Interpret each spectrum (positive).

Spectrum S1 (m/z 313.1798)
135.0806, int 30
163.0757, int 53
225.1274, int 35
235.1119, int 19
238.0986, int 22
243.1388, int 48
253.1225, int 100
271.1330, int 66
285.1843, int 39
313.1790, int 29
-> Ion formula C20H25O3+; adduct and structure open. Class: Prenol lipids. (p = 1.00). Eluted at 5.7 min.
Peak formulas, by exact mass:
135.0806 C9H11O+
163.0757 C10H11O2+
225.1274 C16H17O+
235.1119 C17H15O+
238.0986 C16H14O2+•
243.1388 C16H19O2+
253.1225 C17H17O2+
271.1330 C17H19O3+
285.1843 C19H25O2+
313.1790 C20H25O3+ (precursor)

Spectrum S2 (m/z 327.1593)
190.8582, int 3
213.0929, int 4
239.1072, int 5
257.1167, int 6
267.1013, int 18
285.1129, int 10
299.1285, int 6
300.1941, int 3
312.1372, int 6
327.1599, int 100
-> Ion formula C20H23O4+; adduct and structure open. (p = 1.00). Eluted at 6.0 min.
Peak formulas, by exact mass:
239.1072 C16H15O2+
257.1167 C16H17O3+
267.1013 C17H15O3+
285.1129 C17H17O4+
299.1285 C18H19O4+
312.1372 C19H20O4+•
327.1599 C20H23O4+ (precursor)

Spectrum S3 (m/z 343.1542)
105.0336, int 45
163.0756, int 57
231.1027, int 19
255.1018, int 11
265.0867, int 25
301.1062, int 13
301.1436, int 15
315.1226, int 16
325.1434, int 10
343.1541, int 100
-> Ion formula C20H23O5+; adduct and structure open. (p = 0.99). Eluted at 5.8 min.
Peak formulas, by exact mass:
105.0336 C7H5O+
163.0756 C10H11O2+
231.1027 C14H15O3+
255.1018 C16H15O3+
265.0867 C17H13O3+
301.1436 C18H21O4+
315.1226 C18H19O5+
325.1434 C20H21O4+
343.1541 C20H23O5+ (precursor)

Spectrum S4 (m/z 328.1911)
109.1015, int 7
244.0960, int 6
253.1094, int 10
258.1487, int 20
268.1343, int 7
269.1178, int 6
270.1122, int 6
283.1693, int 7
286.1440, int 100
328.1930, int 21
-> Ion formula C20H26NO3+; adduct and structure open. (p = 0.96). Eluted at 5.5 min.
Peak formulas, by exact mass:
109.1015 C8H13+
258.1487 C16H20NO2+
268.1343 C17H18NO2+
269.1178 C17H17O3+
270.1122 C16H16NO3+
283.1693 C19H23O2+
286.1440 C17H20NO3+
328.1930 C20H26NO3+ (precursor)

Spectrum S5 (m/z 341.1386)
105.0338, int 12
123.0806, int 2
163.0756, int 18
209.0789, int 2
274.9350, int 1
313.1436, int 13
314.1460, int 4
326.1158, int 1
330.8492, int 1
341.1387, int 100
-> Ion formula C20H21O5+; adduct and structure open. (p = 0.98). Eluted at 5.3 min.
Peak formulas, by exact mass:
105.0338 C7H5O+
163.0756 C10H11O2+
313.1436 C19H21O4+
341.1387 C20H21O5+ (precursor)

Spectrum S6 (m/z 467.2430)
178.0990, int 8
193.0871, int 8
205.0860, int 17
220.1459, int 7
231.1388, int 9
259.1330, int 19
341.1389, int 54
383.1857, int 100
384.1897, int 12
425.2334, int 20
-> Ion formula C28H35O6+; adduct and structure open. (p = 0.91). Eluted at 5.2 min.
Peak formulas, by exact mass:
193.0871 C11H13O3+
205.0860 C12H13O3+
231.1388 C15H19O2+
259.1330 C16H19O3+
341.1389 C20H21O5+
383.1857 C23H27O5+
425.2334 C26H33O5+

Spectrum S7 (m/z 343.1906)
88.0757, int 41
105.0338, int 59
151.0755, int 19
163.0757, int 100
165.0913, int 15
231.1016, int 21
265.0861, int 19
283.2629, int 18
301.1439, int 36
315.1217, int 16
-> Ion formula C21H27O4+; adduct and structure open. (p = 0.94). Eluted at 5.8 min.
Peak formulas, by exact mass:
105.0338 C7H5O+
151.0755 C9H11O2+
163.0757 C10H11O2+
165.0913 C10H13O2+
231.1016 C14H15O3+
301.1439 C18H21O4+

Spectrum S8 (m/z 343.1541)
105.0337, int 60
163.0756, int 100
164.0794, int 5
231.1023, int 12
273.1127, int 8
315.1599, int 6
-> Ion formula C20H23O5+; adduct and structure open. Class: Benzene and substituted derivatives. (p = 1.00). Eluted at 6.0 min.
Peak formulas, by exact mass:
105.0337 C7H5O+
163.0756 C10H11O2+
231.1023 C14H15O3+
273.1127 C16H17O4+
315.1599 C19H23O4+

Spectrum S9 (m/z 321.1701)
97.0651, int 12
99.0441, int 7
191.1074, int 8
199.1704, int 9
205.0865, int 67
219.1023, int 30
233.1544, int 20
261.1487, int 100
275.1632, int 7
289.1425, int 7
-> Likely formula C18H24O5 ([M+H]+, ion C18H25O5+). (p = 0.91). Eluted at 5.4 min.
Peak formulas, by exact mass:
97.0651 C6H9O+
99.0441 C5H7O2+
191.1074 C12H15O2+
205.0865 C12H13O3+
219.1023 C13H15O3+
233.1544 C15H21O2+
261.1487 C16H21O3+

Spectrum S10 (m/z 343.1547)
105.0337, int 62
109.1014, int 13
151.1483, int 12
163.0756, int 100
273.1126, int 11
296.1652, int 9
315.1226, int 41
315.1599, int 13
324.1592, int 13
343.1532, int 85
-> Ion formula C20H23O5+; adduct and structure open. (p = 0.95). Eluted at 5.7 min.
Peak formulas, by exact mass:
105.0337 C7H5O+
109.1014 C8H13+
163.0756 C10H11O2+
273.1126 C16H17O4+
315.1226 C18H19O5+
315.1599 C19H23O4+
343.1532 C20H23O5+ (precursor)

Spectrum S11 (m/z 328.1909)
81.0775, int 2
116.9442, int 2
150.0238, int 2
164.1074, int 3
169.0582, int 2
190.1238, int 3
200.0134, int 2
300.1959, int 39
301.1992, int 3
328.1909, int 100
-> Ion formula C20H26NO3+; adduct and structure open. (p = 0.99). Eluted at 5.2 min.
Peak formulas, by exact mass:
164.1074 C10H14NO+
190.1238 C12H16NO+
300.1959 C19H26NO2+
328.1909 C20H26NO3+ (precursor)

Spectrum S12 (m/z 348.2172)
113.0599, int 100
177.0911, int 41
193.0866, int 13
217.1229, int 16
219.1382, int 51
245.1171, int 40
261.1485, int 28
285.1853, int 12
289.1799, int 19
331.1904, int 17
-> Likely formula C20H26O4 ([M+NH4]+, ion C20H30NO4+). (p = 0.99). Eluted at 5.4 min.
Peak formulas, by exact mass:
113.0599 C6H9O2+
177.0911 C11H13O2+
193.0866 C11H13O3+
217.1229 C14H17O2+
219.1382 C14H19O2+
245.1171 C15H17O3+
261.1485 C16H21O3+
285.1853 C19H25O2+
289.1799 C18H25O3+
331.1904 C20H27O4+

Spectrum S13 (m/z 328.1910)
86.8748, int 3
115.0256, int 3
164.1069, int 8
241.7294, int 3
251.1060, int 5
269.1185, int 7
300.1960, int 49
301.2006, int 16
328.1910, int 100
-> Ion formula C20H26NO3+; adduct and structure open. (p = 0.99). Eluted at 5.3 min.
Peak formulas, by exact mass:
164.1069 C10H14NO+
251.1060 C17H15O2+
269.1185 C17H17O3+
300.1960 C19H26NO2+
328.1910 C20H26NO3+ (precursor)

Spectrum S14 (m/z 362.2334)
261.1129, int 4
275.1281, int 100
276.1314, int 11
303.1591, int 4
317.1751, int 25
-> Formula only (level 4): ion C21H32NO4+; adduct uncertain. Eluted at 5.2 min.
Peak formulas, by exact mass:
261.1129 C15H17O4+
275.1281 C16H19O4+
303.1591 C18H23O4+
317.1751 C19H25O4+

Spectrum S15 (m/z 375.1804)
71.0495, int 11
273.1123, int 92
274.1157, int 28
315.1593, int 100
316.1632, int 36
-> Likely formula C21H26O6 ([M+H]+, ion C21H27O6+). (p = 0.98). Eluted at 5.5 min.
Peak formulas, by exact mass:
71.0495 C4H7O+
273.1123 C16H17O4+
315.1593 C19H23O4+

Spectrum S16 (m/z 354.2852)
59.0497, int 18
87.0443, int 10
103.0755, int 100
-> Likely formula C17H36O6 ([M+NH4]+, ion C17H40NO6+). Class: Organooxygen compounds. (p = 0.94). Eluted at 5.2 min.
Possible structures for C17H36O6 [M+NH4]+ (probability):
0.42 CCCCOCCOCCOCOCCOCCOCCCC
0.58 something else
Peak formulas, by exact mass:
59.0497 C3H7O+
87.0443 C4H7O2+
103.0755 C5H11O2+

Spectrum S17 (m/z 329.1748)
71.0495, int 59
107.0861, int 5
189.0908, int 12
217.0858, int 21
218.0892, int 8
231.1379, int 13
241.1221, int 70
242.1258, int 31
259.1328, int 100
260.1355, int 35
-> Likely formula C20H24O4 ([M+H]+, ion C20H25O4+). (p = 0.88). Eluted at 5.7 min.
Peak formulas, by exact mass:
71.0495 C4H7O+
107.0861 C8H11+
189.0908 C12H13O2+
217.0858 C13H13O3+
231.1379 C15H19O2+
241.1221 C16H17O2+
259.1328 C16H19O3+

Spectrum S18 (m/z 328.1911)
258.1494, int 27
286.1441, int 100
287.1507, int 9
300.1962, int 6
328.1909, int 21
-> Ion formula C20H26NO3+; adduct and structure open. (p = 0.96). Eluted at 5.4 min.
Peak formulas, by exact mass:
258.1494 C16H20NO2+
286.1441 C17H20NO3+
300.1962 C19H26NO2+
328.1909 C20H26NO3+ (precursor)

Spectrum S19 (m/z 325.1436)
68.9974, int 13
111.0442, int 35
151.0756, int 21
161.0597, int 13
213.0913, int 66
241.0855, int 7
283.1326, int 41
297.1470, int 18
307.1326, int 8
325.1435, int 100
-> Ion formula C20H21O4+; adduct and structure open. (p = 1.00). Eluted at 5.7 min.
Peak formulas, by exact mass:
68.9974 C3HO2+
111.0442 C6H7O2+
151.0756 C9H11O2+
161.0597 C10H9O2+
213.0913 C14H13O2+
241.0855 C15H13O3+
283.1326 C18H19O3+
307.1326 C20H19O3+
325.1435 C20H21O4+ (precursor)

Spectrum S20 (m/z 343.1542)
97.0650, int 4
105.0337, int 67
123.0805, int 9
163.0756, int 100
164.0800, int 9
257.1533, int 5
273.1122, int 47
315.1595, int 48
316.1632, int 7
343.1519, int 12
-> Ion formula C20H23O5+; adduct and structure open. (p = 1.00). Eluted at 5.5 min.
Peak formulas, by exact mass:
97.0650 C6H9O+
105.0337 C7H5O+
163.0756 C10H11O2+
257.1533 C17H21O2+
273.1122 C16H17O4+
315.1595 C19H23O4+
343.1519 C20H23O5+ (precursor)

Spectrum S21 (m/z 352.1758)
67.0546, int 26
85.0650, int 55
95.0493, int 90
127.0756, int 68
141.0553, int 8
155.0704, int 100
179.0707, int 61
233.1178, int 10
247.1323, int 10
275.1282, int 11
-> Likely formula C18H22O6 ([M+NH4]+, ion C18H26NO6+). (p = 0.97). Eluted at 5.5 min.
Peak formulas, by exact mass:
67.0546 C5H7+
85.0650 C5H9O+
95.0493 C6H7O+
127.0756 C7H11O2+
141.0553 C7H9O3+
155.0704 C8H11O3+
179.0707 C10H11O3+
233.1178 C14H17O3+
247.1323 C15H19O3+
275.1282 C16H19O4+

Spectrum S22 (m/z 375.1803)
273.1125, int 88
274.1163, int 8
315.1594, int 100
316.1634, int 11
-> Likely formula C21H26O6 ([M+H]+, ion C21H27O6+). (p = 0.99). Eluted at 5.7 min.
Peak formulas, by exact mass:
273.1125 C16H17O4+
315.1594 C19H23O4+

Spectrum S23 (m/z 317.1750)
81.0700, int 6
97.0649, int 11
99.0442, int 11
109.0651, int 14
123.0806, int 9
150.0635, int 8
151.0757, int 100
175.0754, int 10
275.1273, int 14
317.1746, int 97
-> Ion formula C19H25O4+; adduct and structure open. (p = 1.00). Eluted at 5.4 min.
Peak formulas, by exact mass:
81.0700 C6H9+
97.0649 C6H9O+
99.0442 C5H7O2+
109.0651 C7H9O+
151.0757 C9H11O2+
175.0754 C11H11O2+
275.1273 C16H19O4+
317.1746 C19H25O4+ (precursor)

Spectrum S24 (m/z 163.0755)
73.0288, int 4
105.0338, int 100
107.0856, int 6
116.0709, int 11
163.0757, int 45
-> Ion formula C10H11O2+; adduct and structure open. (p = 1.00). Eluted at 5.2 min.
Possible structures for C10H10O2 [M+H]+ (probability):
0.30 Benzoylacetone, CC(=O)CC(=O)c1ccccc1
0.10 Allyl benzoate, C=CCOC(=O)c1ccccc1
0.60 something else
Peak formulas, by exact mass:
73.0288 C3H5O2+
105.0338 C7H5O+
107.0856 C8H11+
163.0757 C10H11O2+ (precursor)

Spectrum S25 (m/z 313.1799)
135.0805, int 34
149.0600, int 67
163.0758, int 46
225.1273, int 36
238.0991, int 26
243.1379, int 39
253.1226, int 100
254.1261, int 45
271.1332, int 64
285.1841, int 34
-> Likely formula C20H24O3 ([M+H]+, ion C20H25O3+). (p = 0.93). Eluted at 5.7 min.
Peak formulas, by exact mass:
135.0805 C9H11O+
149.0600 C9H9O2+
163.0758 C10H11O2+
225.1273 C16H17O+
238.0991 C16H14O2+•
243.1379 C16H19O2+
253.1226 C17H17O2+
271.1332 C17H19O3+

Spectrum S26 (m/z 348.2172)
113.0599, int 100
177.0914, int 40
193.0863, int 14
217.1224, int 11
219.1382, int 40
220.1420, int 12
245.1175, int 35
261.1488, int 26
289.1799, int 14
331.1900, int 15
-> Likely formula C20H26O4 ([M+NH4]+, ion C20H30NO4+). (p = 0.99). Eluted at 5.4 min.
Peak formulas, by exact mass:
113.0599 C6H9O2+
177.0914 C11H13O2+
193.0863 C11H13O3+
217.1224 C14H17O2+
219.1382 C14H19O2+
245.1175 C15H17O3+
261.1488 C16H21O3+
289.1799 C18H25O3+
331.1900 C20H27O4+

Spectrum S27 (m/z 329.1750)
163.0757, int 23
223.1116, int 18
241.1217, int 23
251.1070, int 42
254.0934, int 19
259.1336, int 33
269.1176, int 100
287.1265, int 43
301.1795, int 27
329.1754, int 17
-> Likely formula C20H24O4 ([M+H]+, ion C20H25O4+). (p = 0.96). Eluted at 5.4 min.
Peak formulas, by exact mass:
163.0757 C10H11O2+
223.1116 C16H15O+
251.1070 C17H15O2+
254.0934 C16H14O3+•
259.1336 C16H19O3+
269.1176 C17H17O3+
301.1795 C19H25O3+
329.1754 C20H25O4+ (precursor)

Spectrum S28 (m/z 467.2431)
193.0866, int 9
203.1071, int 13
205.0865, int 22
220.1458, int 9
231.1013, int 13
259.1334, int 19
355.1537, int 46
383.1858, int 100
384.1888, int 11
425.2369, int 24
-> Ion formula C28H35O6+; adduct and structure open. (p = 0.91). Eluted at 5.5 min.
Peak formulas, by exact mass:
193.0866 C11H13O3+
203.1071 C13H15O2+
205.0865 C12H13O3+
231.1013 C14H15O3+
259.1334 C16H19O3+
355.1537 C21H23O5+
383.1858 C23H27O5+

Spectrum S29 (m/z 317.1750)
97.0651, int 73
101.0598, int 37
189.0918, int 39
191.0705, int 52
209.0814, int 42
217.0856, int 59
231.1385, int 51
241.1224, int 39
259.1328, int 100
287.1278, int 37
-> Ion formula C19H25O4+; adduct and structure open. (p = 0.98). Eluted at 5.6 min.
Peak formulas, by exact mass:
97.0651 C6H9O+
101.0598 C5H9O2+
189.0918 C12H13O2+
191.0705 C11H11O3+
209.0814 C11H13O4+
217.0856 C13H13O3+
231.1385 C15H19O2+
241.1224 C16H17O2+
259.1328 C16H19O3+
287.1278 C17H19O4+

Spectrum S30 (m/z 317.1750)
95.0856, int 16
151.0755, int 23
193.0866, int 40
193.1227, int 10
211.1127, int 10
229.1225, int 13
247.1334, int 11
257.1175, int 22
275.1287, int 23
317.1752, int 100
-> Ion formula C19H25O4+; adduct and structure open. (p = 1.00). Eluted at 5.3 min.
Peak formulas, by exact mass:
95.0856 C7H11+
151.0755 C9H11O2+
193.0866 C11H13O3+
193.1227 C12H17O2+
211.1127 C15H15O+
229.1225 C15H17O2+
247.1334 C15H19O3+
257.1175 C16H17O3+
275.1287 C16H19O4+
317.1752 C19H25O4+ (precursor)

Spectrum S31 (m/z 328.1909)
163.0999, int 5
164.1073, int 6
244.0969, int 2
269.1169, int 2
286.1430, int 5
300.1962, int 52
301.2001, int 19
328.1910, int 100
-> Ion formula C20H26NO3+; adduct and structure open. (p = 0.99). Eluted at 5.2 min.
Peak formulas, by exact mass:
164.1073 C10H14NO+
244.0969 C14H14NO3+
269.1169 C17H17O3+
300.1962 C19H26NO2+
328.1910 C20H26NO3+ (precursor)

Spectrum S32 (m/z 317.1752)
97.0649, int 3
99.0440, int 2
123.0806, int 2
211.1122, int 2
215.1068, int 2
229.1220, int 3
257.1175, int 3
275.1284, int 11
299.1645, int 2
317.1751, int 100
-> Ion formula C19H25O4+; adduct and structure open. (p = 1.00). Eluted at 5.6 min.
Peak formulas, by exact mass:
97.0649 C6H9O+
99.0440 C5H7O2+
211.1122 C15H15O+
215.1068 C14H15O2+
229.1220 C15H17O2+
257.1175 C16H17O3+
275.1284 C16H19O4+
299.1645 C19H23O3+
317.1751 C19H25O4+ (precursor)

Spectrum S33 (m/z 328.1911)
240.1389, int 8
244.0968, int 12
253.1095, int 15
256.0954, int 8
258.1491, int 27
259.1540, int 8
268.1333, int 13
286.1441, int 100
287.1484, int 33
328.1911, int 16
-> Ion formula C20H26NO3+; adduct and structure open. (p = 0.96). Eluted at 5.5 min.
Peak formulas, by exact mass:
240.1389 C16H18NO+
244.0968 C14H14NO3+
253.1095 C16H15NO2+•
258.1491 C16H20NO2+
268.1333 C17H18NO2+
286.1441 C17H20NO3+
328.1911 C20H26NO3+ (precursor)

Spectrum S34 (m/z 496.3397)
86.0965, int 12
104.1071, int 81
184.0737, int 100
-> lysophosphatidylcholine; LPC 16:0; C24H50NO7P; [M+H]+. Eluted at 5.7 min.
Peak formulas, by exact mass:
86.0965 C5H12N+
104.1071 C5H14NO+
184.0737 C5H15NO4P+

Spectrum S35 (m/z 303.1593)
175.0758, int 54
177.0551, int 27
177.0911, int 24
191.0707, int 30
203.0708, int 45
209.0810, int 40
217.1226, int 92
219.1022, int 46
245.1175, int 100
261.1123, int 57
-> Ion formula C18H23O4+; adduct and structure open. (p = 0.98). Eluted at 5.4 min.
Peak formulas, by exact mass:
175.0758 C11H11O2+
177.0551 C10H9O3+
177.0911 C11H13O2+
191.0707 C11H11O3+
203.0708 C12H11O3+
209.0810 C11H13O4+
217.1226 C14H17O2+
219.1022 C13H15O3+
245.1175 C15H17O3+
261.1123 C15H17O4+

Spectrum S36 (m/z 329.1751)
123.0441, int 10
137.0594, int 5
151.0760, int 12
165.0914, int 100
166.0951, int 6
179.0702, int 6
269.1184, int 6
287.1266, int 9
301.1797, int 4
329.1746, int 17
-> Ion formula C20H25O4+; adduct and structure open. (p = 1.00). Eluted at 5.6 min.
Peak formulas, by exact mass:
123.0441 C7H7O2+
137.0594 C8H9O2+
151.0760 C9H11O2+
165.0914 C10H13O2+
179.0702 C10H11O3+
269.1184 C17H17O3+
301.1797 C19H25O3+
329.1746 C20H25O4+ (precursor)

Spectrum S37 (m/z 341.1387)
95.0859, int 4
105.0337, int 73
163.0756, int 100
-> Ion formula C20H21O5+; adduct and structure open. Class: Benzene and substituted derivatives. (p = 0.99). Eluted at 5.4 min.
Peak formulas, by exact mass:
95.0859 C7H11+
105.0337 C7H5O+
163.0756 C10H11O2+

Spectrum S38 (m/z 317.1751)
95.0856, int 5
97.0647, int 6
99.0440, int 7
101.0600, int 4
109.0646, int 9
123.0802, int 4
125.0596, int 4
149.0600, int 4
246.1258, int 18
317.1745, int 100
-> Ion formula C19H25O4+; adduct and structure open. (p = 0.96). Eluted at 5.7 min.
Peak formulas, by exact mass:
95.0856 C7H11+
97.0647 C6H9O+
99.0440 C5H7O2+
101.0600 C5H9O2+
109.0646 C7H9O+
125.0596 C7H9O2+
149.0600 C9H9O2+
246.1258 C15H18O3+•
317.1745 C19H25O4+ (precursor)

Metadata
Sample origin: Homo sapiens
Acquired on: Q Exactive
Run details: material: tooth crown (enamel and dentin); method: C18 LC-MS/MS positive mode DDA, Q Exactive; treatment: peroxymonosulfate bleaching
Study: phase 3 300 human teeth samples
